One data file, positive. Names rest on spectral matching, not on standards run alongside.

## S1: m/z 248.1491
70.065 : 28 (C4H8N+)
71.049 : 14 (C4H7O+)
72.081 : 8 (C4H10N+)
81.034 : 6 (C5H5O+)
84.045 : 10 (C4H6NO+)
84.081 : 15 (C5H10N+)
86.096 : 19 (C5H12N+)
100.076 : 9 (C5H10NO+)
101.060 : 15 (C5H9O2+)
112.076 : 18 (C6H10NO+)
118.086 : 10 (C5H12NO2+)
127.086 : 9
130.050 : 8 (C5H8NO3+)
130.086 : 45 (C6H12NO2+)
155.081 : 10
174.113 : 6 (C8H16NO3+ (loss of C3H6O2))
184.133 : 7 (C10H18NO2+ (loss of CH2O2 + H2O))
188.128 : 6 (C9H18NO3+ (loss of C2H4O2))
202.143 : 7
212.127 : 10
230.139 : 100 (C11H20NO4+ (loss of H2O))
248.150 : 28 (precursor)
Assignment: Ion C11H22NO5+, likely [M+H]+ of C11H21NO5; structure open. It comes off at 0.4 min.

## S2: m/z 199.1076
70.065 : 16 (C4H8N+)
72.081 : 10 (C4H10N+)
74.097 : 15 (C4H12N+)
83.049 : 8 (C5H7O+)
84.081 : 17 (C5H10N+)
87.044 : 8 (C4H7O2+)
100.076 : 11 (C5H10NO+ (loss of C4H5NO2))
109.076 : 10 (C6H9N2+ (loss of C3H6O3))
121.076 : 13 (C7H9N2+ (loss of C2H6O3))
128.951 : 19
135.091 : 14 (C8H11N2+ (loss of CH2O2 + H2O))
139.086 : 10 (C7H11N2O+ (loss of C2H4O2))
146.962 : 15
151.086 : 9 (C8H11N2O+ (loss of CH4O2))
153.055 : 10 (C8H9O3+ (loss of CH6N2))
153.102 : 36 (C8H13N2O+ (loss of CH2O2))
163.087 : 43 (C9H11N2O+ (loss of 2 H2O))
181.097 : 57 (C9H13N2O2+ (loss of H2O))
181.133 : 40
182.081 : 8 (C9H12NO3+ (loss of NH3))
182.117 : 16
199.108 : 100 (precursor)
Assignment: Ion formula C9H15N2O3+; adduct and structure open. It comes off at 0.4 min.

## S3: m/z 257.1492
70.065 : 17 (C4H8N+)
84.081 : 13 (C5H10N+)
85.076 : 7 (C4H9N2+)
86.096 : 7 (C5H12N+)
101.060 : 7 (C5H9O2+)
108.044 : 7 (C6H6NO+)
110.071 : 7
113.963 : 7
125.071 : 10 (C6H9N2O+)
128.053 : 14
129.102 : 6 (C6H13N2O+)
136.076 : 17 (C8H10NO+)
139.087 : 7 (C7H11N2O+)
186.113 : 6 (C9H16NO3+ (loss of C3H5NO))
193.097 : 8 (C10H13N2O2+ (loss of C2H8O2))
195.113 : 7 (C10H15N2O2+ (loss of C2H6O2))
221.092 : 8
221.128 : 9 (C12H17N2O2+ (loss of 2 H2O))
239.103 : 14
239.139 : 23 (C12H19N2O3+ (loss of H2O))
240.086 : 11
257.150 : 100 (precursor)
Assignment: Best ion formula, uncertain: C12H21N2O4+. It comes off at 0.4 min.

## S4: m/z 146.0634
55.055 : 100 (C4H7+ (loss of C2H5NOS))
58.995 : 10 (C2H3S+ (loss of C4H9NO))
61.011 : 84 (C2H5S+ (loss of C4H7NO))
65.006 : 39 (CH5OS+ (loss of C5H7N))
67.054 : 9 (C5H7+ (loss of CH5NOS))
70.065 : 18 (C4H8N+ (loss of C2H4OS))
75.027 : 19 (C3H7S+ (loss of C3H5NO))
81.034 : 31 (C5H5O+ (loss of CH7NS))
82.065 : 94 (C5H8N+ (loss of CH4OS))
83.049 : 15 (C5H7O+ (loss of CH5NS))
84.081 : 24 (C5H10N+ (loss of CH2OS))
85.028 : 28
86.060 : 8 (C4H8NO+ (loss of C2H4S))
87.026 : 81 (C4H7S+ (loss of C2H5NO))
98.060 : 50 (C5H8NO+ (loss of CH4S))
99.044 : 14
100.076 : 18 (C5H10NO+ (loss of CH2S))
101.042 : 65 (C5H9S+ (loss of CH3NO))
122.019 : 22
128.070 : 9
129.037 : 20 (C6H9OS+ (loss of NH3))
146.063 : 34 (precursor)
Assignment: Ion formula C6H12NOS+; adduct and structure open. It comes off at 0.4 min.

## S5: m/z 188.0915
72.081 : 15 (C4H10N+)
84.045 : 12 (C4H6NO+)
84.081 : 15 (C5H10N+)
85.028 : 15 (C4H5O2+)
86.060 : 11 (C4H8NO+)
86.097 : 20 (C5H12N+)
88.076 : 24 (C4H10NO+)
100.076 : 70 (C5H10NO+ (loss of C3H4O3))
101.060 : 29 (C5H9O2+ (loss of C3H5NO2))
102.055 : 13 (C4H8NO2+ (loss of C4H6O2))
109.101 : 15
111.044 : 12 (C6H7O2+ (loss of C2H7NO2))
124.076 : 13 (C7H10NO+ (loss of CH2O2 + H2O))
128.071 : 100 (C6H10NO2+ (loss of C2H4O2))
130.086 : 18 (C6H12NO2+ (loss of C2H2O2))
142.086 : 54 (C7H12NO2+ (loss of CH2O2))
142.123 : 38
146.081 : 20 (C6H12NO3+ (loss of C2H2O))
152.071 : 20 (C8H10NO2+ (loss of 2 H2O))
170.081 : 73 (C8H12NO3+ (loss of H2O))
170.117 : 14
188.092 : 15 (precursor)
Assignment: Ion C8H14NO4+, likely [M+H]+ of C8H13NO4; structure open. It comes off at 0.5 min.
Candidates for C8H13NO4 [M+H]+, with the chance of each: 2-amino-6,7-dioxooctanoic acid, CC(=O)C(=O)CCCC(N)C(=O)O 18%; something else 82%

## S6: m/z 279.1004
56.050 : 18 (C3H6N+)
61.011 : 6 (C2H5S+)
70.065 : 49
84.044 : 44 (C4H6NO+)
86.096 : 7
99.044 : 3
101.060 : 4
102.055 : 9 (C4H8NO2+ (*CCC(N)C(=O)O))
104.053 : 87 (C4H10NS+)
122.060 : 4 (C7H8NO+)
130.050 : 17 (C5H8NO3+ (*C(=O)CCC(N)C(=O)O))
133.032 : 70 (C5H9O2S+ (*C(CCSC)C(=O)O))
150.058 : 100 (C5H12NO2S+ (*NC(CCSC)C(=O)O))
168.065 : 9 (C8H10NO3+)
170.063 : 3 (C8H12NOS+)
214.144 : 6
216.068 : 10 (C9H14NO3S+ (loss of CH5NO2))
242.139 : 5
260.149 : 11
261.123 : 3
262.074 : 9 (C10H16NO5S+ (loss of NH3))
279.098 : 16 (precursor)
Assignment: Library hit: gamma-Glutamylmethionine; C10H18N2O5S; [M+H]+; CSCCC(NC(=O)CCC(N)C(=O)O)C(=O)O. A positional isomer or stereoisomer could give the same spectrum. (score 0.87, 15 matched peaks). It comes off at 0.5 min.

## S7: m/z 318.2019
55.055 : 2
69.070 : 2
70.065 : 16 (C4H8N+)
72.081 : 49 (C4H10N+)
84.044 : 4 (C4H6NO+)
84.081 : 1
86.096 : 100 (C5H12N+)
87.100 : 3
100.076 : 2
110.071 : 2
118.086 : 1
129.102 : 1
130.050 : 1
143.118 : 6 (C7H15N2O+)
148.060 : 3
157.134 : 4
185.165 : 77 (C10H21N2O+)
186.168 : 5
213.160 : 21 (C11H21N2O2+)
214.162 : 2
219.133 : 5 (C9H19N2O4+ (loss of C5H9NO))
238.016 : 2
Assignment: Ion C14H28N3O5+, likely [M+H]+ of C14H27N3O5; structure open. Likely class: Polypeptides. It comes off at 0.5 min.
Candidates for C14H27N3O5 [M+H]+, with the chance of each: Val-Ile-Ser, CCC(C)C(NC(=O)C(N)C(C)C)C(=O)NC(CO)C(=O)O 13%; Val-Leu-Ser, CC(C)CC(NC(=O)C(N)C(C)C)C(=O)NC(CO)C(=O)O 6%; Ile-Val-Ser, CCC(C)C(N)C(=O)NC(C(=O)NC(CO)C(=O)O)C(C)C 6%; Leu-Val-Ser, CC(C)CC(N)C(=O)NC(C(=O)NC(CO)C(=O)O)C(C)C 3%; something else 72%

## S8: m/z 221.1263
60.045 : 12 (C2H6NO+)
70.065 : 3
72.045 : 5 (C3H6NO+)
85.065 : 6 (C5H9O+)
86.096 : 9 (C5H12N+)
87.100 : 4
90.055 : 56 (C3H8NO2+)
98.023 : 4 (C4H4NO2+)
103.075 : 4 (C5H11O2+)
116.034 : 10
117.037 : 3
122.058 : 100 (C5H9NNaO+ (loss of C5H9NO))
124.076 : 7 (C7H10NO+ (loss of C3H8NNaO))
132.102 : 4 (C6H14NO2+ (loss of C4H4NNa))
133.105 : 5
142.086 : 3
158.060 : 4
174.132 : 6
175.087 : 8
184.097 : 12
202.107 : 14
221.127 : 7 (precursor)
Assignment: Ion formula C10H18N2NaO2+; adduct and structure open. Another ion of the same compound would help confirm this. It comes off at 0.5 min.

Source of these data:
Sample origin: Homo sapiens
MS platform: Q Exactive
Material: saliva
Time: waking
Extract: 80% methanol
Study: SEED - Saliva Dataset
Accession: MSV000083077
